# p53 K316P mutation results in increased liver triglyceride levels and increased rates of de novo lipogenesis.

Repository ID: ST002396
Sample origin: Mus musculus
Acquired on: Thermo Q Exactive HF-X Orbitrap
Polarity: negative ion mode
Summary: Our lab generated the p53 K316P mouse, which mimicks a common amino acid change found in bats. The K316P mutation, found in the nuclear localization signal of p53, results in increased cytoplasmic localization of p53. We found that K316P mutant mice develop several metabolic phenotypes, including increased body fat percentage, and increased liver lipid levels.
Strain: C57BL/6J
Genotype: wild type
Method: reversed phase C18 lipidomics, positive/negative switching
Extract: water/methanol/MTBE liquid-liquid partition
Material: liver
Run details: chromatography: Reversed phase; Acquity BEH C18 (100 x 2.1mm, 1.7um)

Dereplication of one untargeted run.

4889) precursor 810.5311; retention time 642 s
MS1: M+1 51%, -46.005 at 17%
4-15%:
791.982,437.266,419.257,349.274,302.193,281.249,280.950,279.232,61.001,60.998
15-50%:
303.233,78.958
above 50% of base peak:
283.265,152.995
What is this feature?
Composition C44H77NO10P-; not identified further. Class: Glycerophospholipids.
Peak formulas, by exact mass: 281.249 C18H33O2-; 283.265 C18H35O2-; 302.193 C22H24N-; 303.233 C20H31O2-; 419.257 C21H40O6P-

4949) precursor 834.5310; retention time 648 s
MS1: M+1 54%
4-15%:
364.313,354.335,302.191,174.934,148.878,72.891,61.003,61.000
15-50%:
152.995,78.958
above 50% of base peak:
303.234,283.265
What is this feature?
Lipid PS 40:6 (C46H78NO10P, [M-H]-); chains and positions are not fixed.
Peak formulas, by exact mass: 283.265 C18H35O2-; 302.191 C15H29NO3P-; 303.234 C20H31O2-

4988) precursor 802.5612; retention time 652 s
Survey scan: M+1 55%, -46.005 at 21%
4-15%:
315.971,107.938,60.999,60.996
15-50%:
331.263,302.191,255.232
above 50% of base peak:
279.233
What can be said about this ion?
Composition C43H81NO10P-; not identified further.
Peak formulas, by exact mass: 279.233 C18H31O2-; 302.191 C15H29NO3P-

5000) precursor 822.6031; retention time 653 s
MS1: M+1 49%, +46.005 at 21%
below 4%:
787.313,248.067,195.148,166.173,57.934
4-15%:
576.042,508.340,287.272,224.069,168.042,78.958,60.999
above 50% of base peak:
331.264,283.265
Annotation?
Ion C47H85NO8P-, likely [M-H]- of C47H86NO8P; structure open.
Peak formulas, by exact mass: 283.265 C18H35O2-; 331.264 C22H35O2-
Ranked candidates for C47H86NO8P [M-H]-: CCCCCC=CCC=CCC=CCC=CCCCCCC(=O)OC(COC(=O)CCCCCCCCCCCCCCCCC)COP(=O)(O)OCCN(C)C: 19%; CCCCCC=CCC=CCC=CCC=CCCCCCC(=O)OCC(COP(=O)(O)OCCN(C)C)OC(=O)CCCCCCCCCCCCCCCCC: 11%; something else: 70%

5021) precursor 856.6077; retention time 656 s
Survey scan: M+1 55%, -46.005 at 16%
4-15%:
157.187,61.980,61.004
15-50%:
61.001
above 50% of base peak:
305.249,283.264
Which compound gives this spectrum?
Composition C47H87NO10P-; not identified further.
Peak formulas, by exact mass: 305.249 C20H33O2-

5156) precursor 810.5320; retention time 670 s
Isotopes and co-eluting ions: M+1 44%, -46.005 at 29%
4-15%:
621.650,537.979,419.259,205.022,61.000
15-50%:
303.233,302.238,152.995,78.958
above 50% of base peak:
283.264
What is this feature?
Composition C44H77NO10P-; not identified further.
Peak formulas, by exact mass: 283.264 C18H35O2-; 303.233 C20H31O2-

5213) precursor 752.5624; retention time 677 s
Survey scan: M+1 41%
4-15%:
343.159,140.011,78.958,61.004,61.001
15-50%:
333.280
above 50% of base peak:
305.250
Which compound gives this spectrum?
Ion C43H79NO7P-, likely [M-H]- of C43H80NO7P; structure open.
Peak formulas, by exact mass: 305.250 C20H33O2-; 333.280 C22H37O2-

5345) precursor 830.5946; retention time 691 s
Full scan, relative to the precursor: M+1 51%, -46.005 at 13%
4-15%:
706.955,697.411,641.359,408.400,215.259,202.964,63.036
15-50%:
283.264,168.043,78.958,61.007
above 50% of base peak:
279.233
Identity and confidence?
Composition C45H85NO10P-; not identified further. Class: Glycerophospholipids.
Peak formulas, by exact mass: 168.043 C4H11NO4P-; 279.233 C18H31O2-; 283.264 C18H35O2-

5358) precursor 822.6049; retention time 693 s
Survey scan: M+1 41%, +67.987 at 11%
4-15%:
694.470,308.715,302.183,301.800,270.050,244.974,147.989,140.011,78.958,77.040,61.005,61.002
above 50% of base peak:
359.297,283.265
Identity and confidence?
Fragments are those of a phosphatidylethanolamine. Mass fits PE 18:0_24:4, C47H86NO8P, as [M-H]-.
Peak formulas, by exact mass: 77.040 C6H5-; 140.011 C6H4O4-•; 283.265 C18H35O2-; 359.297 C24H39O2-

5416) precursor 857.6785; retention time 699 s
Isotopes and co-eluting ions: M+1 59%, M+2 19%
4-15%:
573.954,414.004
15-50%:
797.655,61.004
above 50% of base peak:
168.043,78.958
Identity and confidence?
Lipid: SM 42:2;O2 (C47H93N2O6P, [M+HCOO]-).
Peak formulas, by exact mass: 168.043 C8H8O4-•; 797.655 C46H90N2O6P- (loss of C2H4O2)

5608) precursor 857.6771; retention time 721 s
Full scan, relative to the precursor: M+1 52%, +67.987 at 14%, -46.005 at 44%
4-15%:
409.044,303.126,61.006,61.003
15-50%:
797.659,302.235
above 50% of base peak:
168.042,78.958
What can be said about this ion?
Fragments are those of a sphingomyelin. Mass fits SM 42:2;O2, C47H93N2O6P, as [M+HCOO]-.
Peak formulas, by exact mass: 302.235 C16H32NO4-; 797.659 C46H90N2O6P- (loss of C2H4O2)

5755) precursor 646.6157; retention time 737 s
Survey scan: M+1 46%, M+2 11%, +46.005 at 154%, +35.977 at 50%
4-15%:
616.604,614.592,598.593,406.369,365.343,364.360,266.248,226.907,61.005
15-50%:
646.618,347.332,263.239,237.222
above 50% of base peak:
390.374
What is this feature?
Composition C42H80NO3-; not identified further.
Peak formulas, by exact mass: 263.239 C18H31O-; 364.360 C24H46NO-; 365.343 C24H45O2-; 390.374 C26H48NO-; 406.369 C26H48NO2-; 598.593 C41H76NO- (loss of CH4O2); 614.592 C41H76NO2- (loss of CH4O); 616.604 C41H78NO2- (loss of CH2O); 646.618 precursor

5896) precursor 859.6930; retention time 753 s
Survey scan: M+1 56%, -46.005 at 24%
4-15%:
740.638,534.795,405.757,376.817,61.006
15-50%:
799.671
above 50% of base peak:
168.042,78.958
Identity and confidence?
[M+HCOO]- of SM 42:1;O2, C47H95N2O6P (rule-based lipid annotation). Only the total of carbons and double bonds is known.
Peak formulas, by exact mass: 799.671 C46H92N2O6P- (loss of C2H4O2)

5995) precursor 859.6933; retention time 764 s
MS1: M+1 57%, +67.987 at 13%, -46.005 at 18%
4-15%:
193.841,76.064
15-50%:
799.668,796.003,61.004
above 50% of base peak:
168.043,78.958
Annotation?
Level 3: SM 42:1;O2 | C47H95N2O6P | [M+HCOO]-.
Peak formulas, by exact mass: 168.043 C8H8O4-•

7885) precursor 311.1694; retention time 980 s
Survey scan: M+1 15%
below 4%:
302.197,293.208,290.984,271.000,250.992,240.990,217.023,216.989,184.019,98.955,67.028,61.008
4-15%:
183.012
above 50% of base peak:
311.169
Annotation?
Ion C17H27O3S-, likely [M-H]- of C17H28O3S; structure open.
Peak formulas, by exact mass: 183.012 C8H7O3S-; 311.169 precursor
Ranked candidates for C17H28O3S [M-H]-: C11-LAS, CCCCCCC(CCCC)c1ccc(S(=O)(=O)O)cc1: 7%; 4-undecan-2-ylbenzenesulfonic acid, CCCCCCCCCC(C)c1ccc(S(=O)(=O)O)cc1: 6%; 4-undecan-3-ylbenzenesulfonic acid, CCCCCCCCC(CC)c1ccc(S(=O)(=O)O)cc1: 6%; something else: 81%
